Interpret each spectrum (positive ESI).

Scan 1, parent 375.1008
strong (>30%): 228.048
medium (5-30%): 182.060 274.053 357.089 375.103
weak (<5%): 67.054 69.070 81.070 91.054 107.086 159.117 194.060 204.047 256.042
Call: C18H19N2O5S+; most likely C18H18N2O5S as [M+H]+. No structure assigned. Class: Carboxylic acids and derivatives. Estimated probability 0.91. It comes off at 5.3 min.
Peak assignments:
182.060 = C12H8NO+
194.060 = C13H8NO+
228.048 = C13H10NOS+
256.042 = C14H10NO2S+
274.053 = C14H12NO3S+
375.103 = C18H19N2O5S+ precursor

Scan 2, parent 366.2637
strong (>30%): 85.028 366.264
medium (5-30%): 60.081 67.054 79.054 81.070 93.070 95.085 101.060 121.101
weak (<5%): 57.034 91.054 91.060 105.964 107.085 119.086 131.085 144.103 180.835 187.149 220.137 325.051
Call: Composition C21H36NO4+; not identified further. Estimated probability 0.97. It comes off at 5.8 min.
Peak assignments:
60.081 = C3H10N+
67.054 = C5H7+
79.054 = C6H7+
81.070 = C6H9+
85.028 = C4H5O2+
93.070 = C7H9+
95.085 = C7H11+
101.060 = C5H9O2+
107.085 = C8H11+
121.101 = C9H13+
366.264 = C21H36NO4+ precursor

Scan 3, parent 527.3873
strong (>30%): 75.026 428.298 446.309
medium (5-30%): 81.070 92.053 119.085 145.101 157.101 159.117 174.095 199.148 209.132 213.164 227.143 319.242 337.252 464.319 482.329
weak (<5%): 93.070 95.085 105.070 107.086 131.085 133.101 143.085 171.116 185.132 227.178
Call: Ion formula probably C29H55N2O4S+. Class: Steroids and steroid derivatives. Estimated probability 0.76. It comes off at 6.3 min.
Peak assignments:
75.026 = C3H7S+
81.070 = C6H9+
92.053 = C3H10NS+
93.070 = C7H9+
95.085 = C7H11+
105.070 = C8H9+
107.086 = C8H11+
119.085 = C9H11+
131.085 = C10H11+
133.101 = C10H13+
145.101 = C11H13+
157.101 = C12H13+
159.117 = C12H15+
171.116 = C13H15+
174.095 = C8H16NOS+
185.132 = C14H17+
199.148 = C15H19+
213.164 = C16H21+
227.143 = C16H19O+
319.242 = C16H35N2O2S+
337.252 = C16H37N2O3S+
428.298 = C27H42NOS+ (C2H13NO3 lost)
446.309 = C27H44NO2S+ (C2H11NO2 lost)
464.319 = C27H46NO3S+ (C2H9NO lost)
482.329 = C27H48NO4S+ (C2H7N lost)

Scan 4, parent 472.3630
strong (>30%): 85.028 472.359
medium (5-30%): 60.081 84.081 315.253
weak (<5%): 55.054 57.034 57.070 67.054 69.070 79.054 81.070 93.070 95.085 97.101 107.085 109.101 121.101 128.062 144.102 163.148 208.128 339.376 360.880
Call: Level 3: CAR 19:1;O2 | C26H49NO6 | [M+H]+. It comes off at 6.7 min.
Peak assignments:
60.081 = C3H10N+
81.070 = C6H9+
84.081 = C5H10N+
85.028 = C4H5O2+
144.102 = C7H14NO2+
315.253 = C18H35O4+
472.359 = C26H50NO6+ precursor

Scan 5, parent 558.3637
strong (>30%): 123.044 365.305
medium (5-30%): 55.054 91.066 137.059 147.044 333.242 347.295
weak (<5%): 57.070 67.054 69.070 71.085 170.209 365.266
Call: C29H52NO9+; most likely C29H48O9 as [M+NH4]+. No structure assigned. Class: Fatty Acyls. Estimated probability 0.97. It comes off at 7.1 min.
Peak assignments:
55.054 = C4H7+
123.044 = C7H7O2+
137.059 = C8H9O2+
147.044 = C9H7O2+
333.242 = C21H33O3+
347.295 = C23H39O2+
365.305 = C23H41O3+

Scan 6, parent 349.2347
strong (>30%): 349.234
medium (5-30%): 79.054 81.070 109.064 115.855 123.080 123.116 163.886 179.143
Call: Composition C19H34NaO4+; not identified further. This ion alone may not settle the call. Estimated probability 0.91. It comes off at 8.1 min.
Peak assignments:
79.054 = C6H7+
81.070 = C6H9+
109.064 = C7H9O+
123.080 = C8H11O+
123.116 = C9H15+
179.143 = C12H19O+
349.234 = C19H34NaO4+ precursor

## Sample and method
Species: Mus musculus
MS platform: Q Exactive
Extract: 70% methanol
Genotype: Baat knockout
Material: feces
Study: BAAT knockout mouse metabolome
